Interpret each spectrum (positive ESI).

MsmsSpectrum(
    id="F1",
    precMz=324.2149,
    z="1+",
    peakList=[(84.081, 6, "C5H10N+"), (97.077, 8, "C5H9N2+"), (98.985, 9), (110.024, 7, "C5H4NO2+"), (112.051, 71, "C4H6N3O+"), (113.035, 60, "C4H5N2O2+"), (114.103, 68, "C5H12N3+"), (115.087, 7, "C5H11N2O+"), (151.087, 12, "C8H11N2O+"), (152.071, 20, "C8H10NO2+"), (174.815, 4), (194.093, 34, "C9H12N3O2+"), (195.005, 38), (222.160, 7), (223.145, 11), (237.118, 5), (264.183, 12, "C13H22N5O+ (CH4N2O lost)"), (265.166, 10), (287.297, 5), (307.032, 28), (307.187, 12), (324.215, 100, "precursor")]
)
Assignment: The ion is C14H26N7O2+. This ion alone may not settle the call. RT 0.9 min.

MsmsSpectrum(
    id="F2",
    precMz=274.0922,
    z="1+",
    peakList=[(84.045, 5, "C4H6NO+"), (96.045, 7, "C5H6NO+"), (98.061, 7, "C5H8NO+"), (126.055, 16, "C6H8NO2+"), (138.055, 100, "C7H8NO2+"), (144.066, 23, "C6H10NO3+"), (168.066, 9, "C8H10NO3+"), (186.077, 8, "C8H12NO4+ (C3H4O3 lost)")]
)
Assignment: The ion is C11H16NO7+. Likely class: Organooxygen compounds. RT 0.8 min.
Candidates, with the chance of each: 12% C=C(OC1C(O)C(CO)OC(O)C1NC(C)=O)C(=O)O as [M+H-H2O]+ | 6% CC(=O)NC1C(O)OC(CO)C(O)C1OC(CO)C(=O)O as [M+H-2H2O]+ (in silico) | 4% CC(=O)NC1C(OC(CO)C(=O)O)OC(CO)C(O)C1O as [M+H-2H2O]+ (in silico) | 78% other

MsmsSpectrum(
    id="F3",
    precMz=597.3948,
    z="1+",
    peakList=[(91.055, 8, "C7H7+"), (93.071, 15, "C7H9+"), (105.071, 12, "C8H9+"), (107.086, 30, "C8H11+"), (109.102, 25, "C8H13+"), (119.086, 37, "C9H11+"), (121.102, 13, "C9H13+"), (131.086, 9, "C10H11+"), (133.065, 10, "C9H9O+"), (133.101, 16, "C10H13+"), (135.080, 17, "C9H11O+"), (135.117, 13, "C10H15+"), (137.096, 7, "C9H13O+"), (143.086, 8, "C11H11+"), (145.101, 21, "C11H13+"), (147.117, 100, "C11H15+"), (157.102, 22, "C12H13+"), (159.117, 15, "C12H15+"), (171.118, 7, "C13H15+"), (173.133, 33, "C13H17+"), (183.118, 11, "C14H15+"), (185.133, 9, "C14H17+"), (189.127, 6), (195.118, 8, "C15H15+"), (197.133, 11, "C15H17+"), (201.128, 12, "C14H17O+"), (209.133, 11, "C16H17+"), (221.134, 6, "C17H17+")]
)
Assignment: The ion is C40H53O4+. RT 9.7 min.

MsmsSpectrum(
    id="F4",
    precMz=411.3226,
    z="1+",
    peakList=[(83.061, 17, "C4H7N2+"), (84.045, 33, "C4H6NO+"), (101.071, 7, "C4H9N2O+"), (129.066, 42, "C5H9N2O2+"), (130.050, 100, "C5H8NO3+"), (147.077, 30, "C5H11N2O3+"), (265.254, 6, "C18H33O+")]
)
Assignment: Ion C23H43N2O4+, likely [M+H]+ of C23H42N2O4; structure open. Likely class: Carboxylic acids and derivatives. RT 6.8 min.

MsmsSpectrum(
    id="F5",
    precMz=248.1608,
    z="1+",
    peakList=[(84.082, 100, "C5H10N+"), (101.108, 6, "C5H13N2+"), (118.087, 5), (129.103, 30, "C6H13N2O+"), (130.087, 8, "C6H12NO2+"), (131.129, 7), (147.113, 9, "C6H15N2O2+"), (230.152, 6, "C10H20N3O3+ (H2O lost)"), (231.134, 9, "C10H19N2O4+ (NH3 lost)"), (248.161, 26, "precursor")]
)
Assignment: Level 3: related to the [M+H]+ ion of Lysyl-serine, NCCCCC(N)C(=O)NC(CO)C(=O)O, with +CH2 (+14.0157 Da). So [M+H]+ of C10H21N3O4. Probably one more CH2 (methylated form or homolog); the site is not known. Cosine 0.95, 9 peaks. RT 0.5 min.

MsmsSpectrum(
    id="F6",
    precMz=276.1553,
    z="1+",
    peakList=[(84.045, 6, "C4H6NO+"), (84.082, 100, "C5H10N+"), (101.108, 5, "C5H13N2+"), (129.103, 39, "C6H13N2O+"), (130.087, 12, "C6H12NO2+"), (147.113, 11, "C6H15N2O2+"), (175.119, 7), (240.135, 4, "C11H18N3O3+ (2 H2O lost)"), (258.145, 17), (259.128, 10)]
)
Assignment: Ion C11H22N3O5+, likely [M+H]+ of C11H21N3O5; structure open. Likely class: Carboxylic acids and derivatives. RT 0.5 min.
Candidates for C11H21N3O5 [M+H]+, with the chance of each: 44% H-Glu-Lys-OH, NCCCCC(NC(=O)C(N)CCC(=O)O)C(=O)O | 20% gamma-Glutamyllysine, NCCCCC(NC(=O)CCC(N)C(=O)O)C(=O)O | 11% lysylglutamic acid, NCCCCC(N)C(=O)NC(CCC(=O)O)C(=O)O | 25% other

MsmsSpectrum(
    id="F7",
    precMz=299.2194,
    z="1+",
    peakList=[(89.108, 2, "C4H13N2+"), (97.077, 3, "C5H9N2+"), (110.024, 7, "C5H4NO2+"), (114.103, 10, "C5H12N3+"), (115.087, 2, "C5H11N2O+"), (150.103, 3, "C8H12N3+"), (151.087, 17, "C8H11N2O+"), (152.071, 24, "C8H10NO2+"), (166.098, 1, "C8H12N3O+"), (169.097, 6, "C8H13N2O2+"), (181.097, 2, "C9H13N2O2+"), (193.109, 1), (194.093, 18), (222.160, 3, "C12H20N3O+ (CH7N3O lost)"), (223.144, 10), (239.187, 1, "C12H23N4O+ (CH4N2O lost)"), (257.198, 2, "C12H25N4O2+ (CH2N2 lost)"), (265.166, 22), (282.193, 23), (299.219, 100, "precursor")]
)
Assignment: Ion C13H27N6O2+, likely [M+H]+ of C13H26N6O2; structure open. Likely class: Carboxylic acids and derivatives. RT 0.8 min.
Candidates for C13H26N6O2 [M+H]+, with the chance of each: 22% N=C(N)NCCCCNC(=O)C=CC(=O)NCCCCN (in silico) | 78% other

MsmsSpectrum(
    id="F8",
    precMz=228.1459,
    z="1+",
    peakList=[(84.045, 9, "C4H6NO+"), (98.024, 19, "C4H4NO2+"), (114.103, 16, "C5H12N3+"), (115.087, 14, "C5H11N2O+"), (127.051, 21, "C5H7N2O2+"), (128.951, 6), (140.986, 4), (146.961, 4), (151.087, 10, "C8H11N2O+ (CH7N3O lost)"), (152.070, 8), (158.997, 6), (163.941, 22), (168.114, 30, "C8H14N3O+ (CH4N2O lost)"), (169.098, 86, "C8H13N2O2+ (CH5N3 lost)"), (181.951, 4), (184.029, 4), (194.093, 32), (205.002, 5), (228.146, 100, "precursor")]
)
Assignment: The ion is C9H18N5O2+. RT 0.8 min.

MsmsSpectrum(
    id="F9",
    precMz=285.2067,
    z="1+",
    peakList=[(79.055, 8, "C6H7+"), (81.070, 16, "C6H9+"), (91.055, 20, "C7H7+"), (93.071, 23, "C7H9+"), (95.086, 10, "C7H11+"), (99.081, 100, "C6H11O+"), (107.050, 33, "C7H7O+"), (107.086, 16, "C8H11+"), (109.102, 11, "C8H13+"), (117.070, 22, "C9H9+"), (119.086, 16, "C9H11+"), (121.102, 9, "C9H13+"), (123.118, 10, "C9H15+"), (131.086, 8, "C10H11+"), (133.065, 16, "C9H9O+"), (133.102, 46, "C10H13+"), (135.081, 23, "C9H11O+"), (147.117, 9, "C11H15+"), (151.112, 30, "C10H15O+"), (153.128, 13, "C10H17O+"), (167.143, 39, "C11H19O+"), (189.164, 27, "C14H21+ (C2H8O4 lost)"), (203.179, 24), (207.176, 11, "C14H23O+ (C2H6O3 lost)"), (225.185, 35, "C14H25O2+ (C2H4O2 lost)"), (231.175, 43), (249.185, 81, "C16H25O2+ (2 H2O lost)"), (267.197, 20, "C16H27O3+ (H2O lost)")]
)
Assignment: The ion is C16H29O4+. RT 4.8 min.

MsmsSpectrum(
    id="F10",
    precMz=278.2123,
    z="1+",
    peakList=[(131.050, 12, "C9H7O+"), (137.060, 5, "C8H9O2+"), (145.065, 9, "C10H9O+"), (149.060, 100, "C9H9O2+"), (151.076, 5, "C9H11O2+"), (163.076, 40, "C10H11O2+"), (177.091, 6, "C11H13O2+"), (183.912, 6), (213.923, 25), (261.185, 45, "C17H25O2+ (NH3 lost)"), (278.212, 71, "precursor")]
)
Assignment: The ion is C17H28NO2+. RT 3.7 min.

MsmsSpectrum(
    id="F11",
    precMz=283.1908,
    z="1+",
    peakList=[(79.055, 11, "C6H7+"), (81.071, 15, "C6H9+"), (83.050, 13, "C5H7O+"), (91.055, 10, "C7H7+"), (93.071, 19, "C7H9+"), (95.087, 16, "C7H11+"), (99.045, 23, "C5H7O2+"), (99.081, 100, "C6H11O+"), (101.024, 13, "C4H5O3+"), (105.071, 26, "C8H9+"), (107.050, 11, "C7H7O+"), (107.086, 27, "C8H11+"), (109.102, 10, "C8H13+"), (111.045, 88, "C6H7O2+"), (121.102, 24, "C9H13+"), (123.081, 19, "C8H11O+"), (127.039, 94, "C6H7O3+"), (131.086, 29, "C10H11+"), (145.102, 14, "C11H13+"), (149.096, 63, "C10H13O+"), (151.076, 23, "C9H11O2+"), (167.107, 44, "C10H15O2+"), (167.143, 38, "C11H19O+"), (201.164, 19), (219.175, 29, "C15H23O+ (CH2O2 + H2O lost)"), (237.185, 62), (247.170, 52, "C16H23O2+ (2 H2O lost)"), (265.180, 61)]
)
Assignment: The ion is C16H27O4+. RT 5.1 min.

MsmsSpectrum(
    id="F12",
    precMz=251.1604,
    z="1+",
    peakList=[(84.082, 15, "C5H10N+"), (89.108, 8, "C4H13N2+"), (133.007, 8), (154.087, 5, "C8H12NO2+ (C2H11NO3 lost)"), (161.038, 6), (162.076, 5, "C6H12NO4+ (C4H11NO lost)"), (198.113, 58, "C10H16NO3+ (2 H2O + NH3 lost)"), (204.929, 4), (209.009, 3), (215.139, 36, "C10H19N2O3+ (2 H2O lost)"), (216.124, 75, "C10H18NO4+ (H2O + NH3 lost)"), (232.928, 5), (233.150, 30, "C10H21N2O4+ (H2O lost)"), (234.134, 14, "C10H20NO5+ (NH3 lost)"), (251.161, 100, "precursor")]
)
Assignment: Ion C10H23N2O5+, likely [M+H]+ of C10H22N2O5; structure open. Likely class: Organooxygen compounds. RT 0.5 min.
Candidates for C10H22N2O5 [M+H]+, with the chance of each: 7% NCCCCNCC(=O)C(O)C(O)C(O)CO (in silico) | 6% NCCCCNC(C=O)C(O)C(O)C(O)CO (in silico) | 87% other

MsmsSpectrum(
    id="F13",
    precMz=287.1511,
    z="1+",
    peakList=[(81.071, 5, "C6H9+"), (93.071, 14, "C7H9+"), (107.086, 8, "C8H11+"), (133.101, 13, "C10H13+"), (137.046, 100, "C5H5N4O+"), (151.112, 9, "C10H15O+"), (287.151, 18, "precursor")]
)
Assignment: Formula only (level 4): C15H18N4O2, [M+H]+. RT 3.8 min.

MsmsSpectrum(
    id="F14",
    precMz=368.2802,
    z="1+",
    peakList=[(81.071, 13, "C6H9+"), (88.040, 15, "C3H6NO2+"), (95.086, 9, "C7H11+"), (106.050, 100, "C3H8NO3+"), (109.102, 7, "C8H13+"), (245.226, 6), (263.238, 4, "C18H31O+"), (350.270, 4, "C21H36NO3+ (H2O lost)")]
)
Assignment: The ion is C21H38NO4+. Likely class: Carboxylic acids and derivatives. RT 5.4 min.

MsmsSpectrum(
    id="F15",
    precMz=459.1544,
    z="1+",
    peakList=[(84.045, 15, "C4H6NO+"), (86.097, 6, "C5H12N+"), (104.108, 5, "C5H14NO+"), (112.040, 13, "C5H6NO2+"), (118.087, 6, "C5H12NO2+"), (129.066, 9, "C5H9N2O2+"), (130.050, 72, "C5H8NO3+"), (145.061, 15, "C5H9N2O3+"), (149.006, 4, "C8H5OS+"), (155.017, 11, "C7H7O2S+"), (167.017, 7, "C8H7O2S+"), (169.032, 8, "C8H9O2S+"), (181.061, 17, "C8H9N2O3+"), (184.043, 10, "C8H10NO2S+"), (184.074, 17, "C9H12O4+•"), (186.060, 5, "C8H12NO2S+"), (193.032, 37, "C10H9O2S+"), (199.072, 15, "C8H11N2O4+"), (210.058, 9), (280.074, 4), (296.059, 24, "C11H12N4O4S+•"), (299.219, 6), (313.084, 27), (330.113, 100, "C13H20N3O5S+"), (342.227, 15), (384.121, 7), (441.143, 15), (459.157, 6, "precursor")]
)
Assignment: Ion C18H27N4O8S+, likely [M+H]+ of C18H26N4O8S; structure open. Likely class: Carboxylic acids and derivatives. RT 0.6 min.

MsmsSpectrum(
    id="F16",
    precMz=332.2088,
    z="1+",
    peakList=[(97.076, 3, "C5H9N2+"), (105.070, 32, "C8H9+"), (110.024, 3, "C5H4NO2+"), (114.103, 27, "C5H12N3+"), (115.087, 6, "C5H11N2O+"), (122.097, 4, "C8H12N+"), (151.087, 14, "C8H11N2O+"), (152.071, 4, "C8H10NO2+"), (194.093, 13, "C9H12N3O2+"), (202.087, 22, "C12H12NO2+"), (231.113, 4, "C13H15N2O2+"), (272.176, 17, "C16H22N3O+ (CH4N2O lost)"), (273.160, 48), (315.182, 7), (332.209, 100, "precursor")]
)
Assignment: Ion C17H26N5O2+, likely [M+H]+ of C17H25N5O2; structure open. Likely class: Benzene and substituted derivatives. RT 3.1 min.
Candidates for C17H25N5O2 [M+H]+, with the chance of each: 14% N=C(N)NCCCCNC(=O)C=CC(=O)NCCc1ccccc1 (in silico) | 86% other

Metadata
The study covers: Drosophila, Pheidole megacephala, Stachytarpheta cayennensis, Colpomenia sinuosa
MS platform: Q Exactive
Sample metadata: extract: methanol-water (4:1); method: C18 reverse phase, positive mode, Q Exactive; latitude and longitude as deposited: 21.64 N, 158.06 W; material: insect
Data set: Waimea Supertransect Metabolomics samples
